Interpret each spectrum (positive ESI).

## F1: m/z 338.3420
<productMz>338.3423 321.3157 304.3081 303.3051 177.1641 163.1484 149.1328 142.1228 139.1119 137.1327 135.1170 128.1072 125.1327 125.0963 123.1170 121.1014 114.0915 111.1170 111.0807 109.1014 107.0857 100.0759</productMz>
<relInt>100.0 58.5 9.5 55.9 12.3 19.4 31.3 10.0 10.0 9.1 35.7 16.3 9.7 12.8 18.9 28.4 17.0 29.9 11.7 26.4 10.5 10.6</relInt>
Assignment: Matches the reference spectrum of FA 22:1 amide: C22H43NO, ion [M+H]+. Double-bond position and branching are not determined. tR 530 s.
Annotated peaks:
109.1014 = C8H13+
111.1170 = C8H15+
114.0915 = C6H12NO+
121.1014 = C9H13+
123.1170 = C9H15+
125.1327 = C9H17+
128.1072 = C7H14NO+
135.1170 = C10H15+
137.1327 = C10H17+
139.1119 = C9H15O+
142.1228 = C8H16NO+
149.1328 = C11H17+
163.1484 = C12H19+
177.1641 = C13H21+
303.3051 = C22H39+ (loss of H2O + NH3)
321.3157 = C22H41O+ (loss of NH3)
338.3423 = C22H44NO+ (precursor)

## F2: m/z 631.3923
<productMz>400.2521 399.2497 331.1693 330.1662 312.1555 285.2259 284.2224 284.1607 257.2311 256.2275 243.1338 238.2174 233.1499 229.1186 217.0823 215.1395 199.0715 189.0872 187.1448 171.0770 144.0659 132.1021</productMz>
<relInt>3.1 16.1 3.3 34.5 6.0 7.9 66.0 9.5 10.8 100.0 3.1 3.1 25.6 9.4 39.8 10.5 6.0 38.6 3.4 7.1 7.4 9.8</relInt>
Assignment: Likely formula C30H54N4O10 ([M+H]+, ion C30H55N4O10+). Confidence 0.99. tR 374 s.
Annotated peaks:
132.1021 = C6H14NO2+
144.0659 = C6H10NO3+
171.0770 = C7H11N2O3+
189.0872 = C7H13N2O4+
199.0715 = C8H11N2O4+
215.1395 = C10H19N2O3+
217.0823 = C8H13N2O5+
229.1186 = C10H17N2O4+
233.1499 = C10H21N2O4+
256.2275 = C15H30NO2+
284.1607 = C13H22N3O4+
284.2224 = C16H30NO3+
312.1555 = C14H22N3O5+
330.1662 = C14H24N3O6+
399.2497 = C20H35N2O6+

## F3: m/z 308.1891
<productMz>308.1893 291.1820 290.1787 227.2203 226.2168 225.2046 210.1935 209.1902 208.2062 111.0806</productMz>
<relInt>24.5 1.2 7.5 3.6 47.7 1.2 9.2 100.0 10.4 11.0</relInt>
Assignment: Likely formula C14H29NO4S ([M+H]+, ion C14H30NO4S+). Confidence 0.91. tR 231 s.
Annotated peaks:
111.0806 = C7H11O+
208.2062 = C14H26N+ (loss of H4O4S)
209.1902 = C14H25O+ (loss of H5NO3S)
226.2168 = C14H28NO+ (loss of H2O3S)
290.1787 = C14H28NO3S+ (loss of H2O)
308.1893 = C14H30NO4S+ (precursor)

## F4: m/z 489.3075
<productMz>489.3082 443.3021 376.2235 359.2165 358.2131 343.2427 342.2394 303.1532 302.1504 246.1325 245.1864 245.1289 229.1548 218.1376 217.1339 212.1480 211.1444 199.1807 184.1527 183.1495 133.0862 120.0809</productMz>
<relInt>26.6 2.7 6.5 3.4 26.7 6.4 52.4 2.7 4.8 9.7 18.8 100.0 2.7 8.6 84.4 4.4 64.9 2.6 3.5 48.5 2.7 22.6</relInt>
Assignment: Likely formula C26H40N4O5 ([M+H]+, ion C26H41N4O5+). Confidence 1.00. tR 229 s.
Annotated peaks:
120.0809 = C8H10N+
183.1495 = C10H19N2O+
211.1444 = C11H19N2O2+
217.1339 = C13H17N2O+
245.1289 = C14H17N2O2+
245.1864 = C12H25N2O3+
302.1504 = C16H20N3O3+
342.2394 = C17H32N3O4+
358.2131 = C20H28N3O3+
376.2235 = C20H30N3O4+
489.3082 = C26H41N4O5+ (precursor)

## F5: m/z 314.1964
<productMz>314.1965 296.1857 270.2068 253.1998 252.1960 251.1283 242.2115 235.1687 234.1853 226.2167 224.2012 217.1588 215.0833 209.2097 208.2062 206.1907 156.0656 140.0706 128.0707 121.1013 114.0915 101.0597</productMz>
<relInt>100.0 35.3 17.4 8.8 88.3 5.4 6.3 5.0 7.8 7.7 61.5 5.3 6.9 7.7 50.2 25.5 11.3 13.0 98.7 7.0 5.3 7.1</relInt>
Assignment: Ion formula C16H28NO5+; adduct and structure open. Confidence 0.99. tR 347 s.
Annotated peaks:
101.0597 = C5H9O2+
114.0915 = C6H12NO+
121.1013 = C9H13+
128.0707 = C6H10NO2+
140.0706 = C7H10NO2+
156.0656 = C7H10NO3+
206.1907 = C14H24N+
208.2062 = C14H26N+
217.1588 = C15H21O+ (loss of CH7NO4)
224.2012 = C14H26NO+ (loss of C2H2O4)
226.2167 = C14H28NO+ (loss of C2O4)
234.1853 = C15H24NO+ (loss of CH4O4)
235.1687 = C15H23O2+ (loss of CH5NO3)
242.2115 = C14H28NO2+ (loss of C2O3)
251.1283 = C14H19O4+ (loss of C2H9NO)
252.1960 = C15H26NO2+ (loss of CH2O3)
270.2068 = C15H28NO3+ (loss of CO2)
296.1857 = C16H26NO4+ (loss of H2O)
314.1965 = C16H28NO5+ (precursor)

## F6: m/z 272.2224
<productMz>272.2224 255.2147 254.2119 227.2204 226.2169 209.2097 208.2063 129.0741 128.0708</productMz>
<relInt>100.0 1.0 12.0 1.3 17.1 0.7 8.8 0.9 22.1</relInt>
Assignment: Likely formula C15H29NO3 ([M+H]+, ion C15H30NO3+). Class: Carboxylic acids and derivatives. Confidence 0.99. tR 251 s.
Annotated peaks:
128.0708 = C6H10NO2+
208.2063 = C14H26N+ (loss of CH2O2 + H2O)
226.2169 = C14H28NO+ (loss of CH2O2)
254.2119 = C15H28NO2+ (loss of H2O)
272.2224 = C15H30NO3+ (precursor)

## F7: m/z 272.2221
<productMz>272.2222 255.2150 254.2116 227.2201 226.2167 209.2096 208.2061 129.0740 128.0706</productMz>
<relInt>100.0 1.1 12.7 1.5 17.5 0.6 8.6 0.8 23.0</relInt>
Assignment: Likely formula C15H29NO3 ([M+H]+, ion C15H30NO3+). Class: Carboxylic acids and derivatives. Confidence 0.99. tR 246 s.
Annotated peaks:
128.0706 = C6H10NO2+
208.2061 = C14H26N+ (loss of CH2O2 + H2O)
226.2167 = C14H28NO+ (loss of CH2O2)
254.2116 = C15H28NO2+ (loss of H2O)
272.2222 = C15H30NO3+ (precursor)

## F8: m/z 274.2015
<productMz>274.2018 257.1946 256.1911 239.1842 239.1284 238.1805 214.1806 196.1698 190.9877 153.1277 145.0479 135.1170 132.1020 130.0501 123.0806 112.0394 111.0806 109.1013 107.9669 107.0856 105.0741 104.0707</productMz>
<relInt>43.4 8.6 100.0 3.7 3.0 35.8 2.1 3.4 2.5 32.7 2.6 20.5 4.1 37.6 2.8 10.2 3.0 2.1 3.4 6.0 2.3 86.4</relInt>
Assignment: Likely formula C14H27NO4 ([M+H]+, ion C14H28NO4+). Confidence 0.99. tR 287 s.
Annotated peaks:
104.0707 = C4H10NO2+
107.0856 = C8H11+
112.0394 = C5H6NO2+
130.0501 = C5H8NO3+
132.1020 = C6H14NO2+
135.1170 = C10H15+
153.1277 = C10H17O+
238.1805 = C14H24NO2+ (loss of 2 H2O)
256.1911 = C14H26NO3+ (loss of H2O)
274.2018 = C14H28NO4+ (precursor)
Chance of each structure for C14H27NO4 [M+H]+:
11% 3-hydroxydecanoyl GABA, CCCCCCCC(O)CC(=O)NCCCC(=O)O (in silico)
89% none of these

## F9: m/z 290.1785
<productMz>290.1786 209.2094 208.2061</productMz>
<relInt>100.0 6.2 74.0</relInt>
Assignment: Ion formula C14H28NO3S+; adduct and structure open. This ion alone may not settle the call. Confidence 0.90. tR 232 s.
Annotated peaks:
208.2061 = C14H26N+ (loss of H2O3S)
290.1786 = C14H28NO3S+ (precursor)

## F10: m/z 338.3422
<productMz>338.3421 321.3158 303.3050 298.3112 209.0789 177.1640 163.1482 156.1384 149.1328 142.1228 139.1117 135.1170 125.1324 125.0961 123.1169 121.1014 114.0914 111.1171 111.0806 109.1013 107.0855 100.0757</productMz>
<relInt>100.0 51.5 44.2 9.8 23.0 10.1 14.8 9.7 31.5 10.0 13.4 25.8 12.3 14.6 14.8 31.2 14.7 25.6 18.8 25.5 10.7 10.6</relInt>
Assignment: C22H43NO, [M+H]+: FA 22:1 amide or an isomer (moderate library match). The chain is known only by its carbons and double bonds. tR 499 s.
Annotated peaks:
100.0757 = C5H10NO+
107.0855 = C8H11+
109.1013 = C8H13+
111.1171 = C8H15+
114.0914 = C6H12NO+
121.1014 = C9H13+
123.1169 = C9H15+
125.0961 = C8H13O+
135.1170 = C10H15+
139.1117 = C9H15O+
142.1228 = C8H16NO+
149.1328 = C11H17+
156.1384 = C9H18NO+
163.1482 = C12H19+
177.1640 = C13H21+
303.3050 = C22H39+ (loss of H2O + NH3)
321.3158 = C22H41O+ (loss of NH3)
338.3421 = C22H44NO+ (precursor)

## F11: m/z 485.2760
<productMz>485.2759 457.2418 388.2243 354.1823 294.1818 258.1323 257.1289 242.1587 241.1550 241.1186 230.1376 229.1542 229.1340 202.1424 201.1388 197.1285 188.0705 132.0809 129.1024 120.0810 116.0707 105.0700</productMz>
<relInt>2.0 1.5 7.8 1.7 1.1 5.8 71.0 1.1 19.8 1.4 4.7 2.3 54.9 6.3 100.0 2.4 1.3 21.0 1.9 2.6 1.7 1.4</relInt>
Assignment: Likely formula C26H36N4O5 ([M+H]+, ion C26H37N4O5+). Class: Carboxylic acids and derivatives. Confidence 0.95. tR 224 s.
Annotated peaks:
132.0809 = C9H10N+
201.1388 = C13H17N2+
229.1340 = C14H17N2O+
241.1550 = C12H21N2O3+
257.1289 = C15H17N2O2+
388.2243 = C21H30N3O4+ (loss of C5H7NO)
485.2759 = C26H37N4O5+ (precursor)

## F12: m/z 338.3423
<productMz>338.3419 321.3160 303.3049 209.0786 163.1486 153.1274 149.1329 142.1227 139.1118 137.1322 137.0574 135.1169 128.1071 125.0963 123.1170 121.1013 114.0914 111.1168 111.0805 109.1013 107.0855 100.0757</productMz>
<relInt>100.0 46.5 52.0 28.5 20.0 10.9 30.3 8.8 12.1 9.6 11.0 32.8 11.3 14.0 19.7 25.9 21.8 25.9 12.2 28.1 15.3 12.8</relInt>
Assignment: [M+H]+ of C22H43NO. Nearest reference: FA 22:1 amide; the fit is partial. The chain is known only by its carbons and double bonds. tR 504 s.
Annotated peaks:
100.0757 = C5H10NO+
107.0855 = C8H11+
109.1013 = C8H13+
111.1168 = C8H15+
114.0914 = C6H12NO+
121.1013 = C9H13+
123.1170 = C9H15+
125.0963 = C8H13O+
128.1071 = C7H14NO+
135.1169 = C10H15+
137.1322 = C10H17+
139.1118 = C9H15O+
142.1227 = C8H16NO+
149.1329 = C11H17+
153.1274 = C10H17O+
163.1486 = C12H19+
303.3049 = C22H39+ (loss of H2O + NH3)
321.3160 = C22H41O+ (loss of NH3)
338.3419 = C22H44NO+ (precursor)

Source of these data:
Sample origin: Pseudomonas sp. GM25
Instrument: Q Exactive
Material: culture supernatant
Method: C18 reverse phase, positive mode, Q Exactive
Medium: R2A
Extract: methanol-water (1:1)
Strain: Pseudomonas sp. GM25
Dataset: Populus trees 153 microbial isolates
Repository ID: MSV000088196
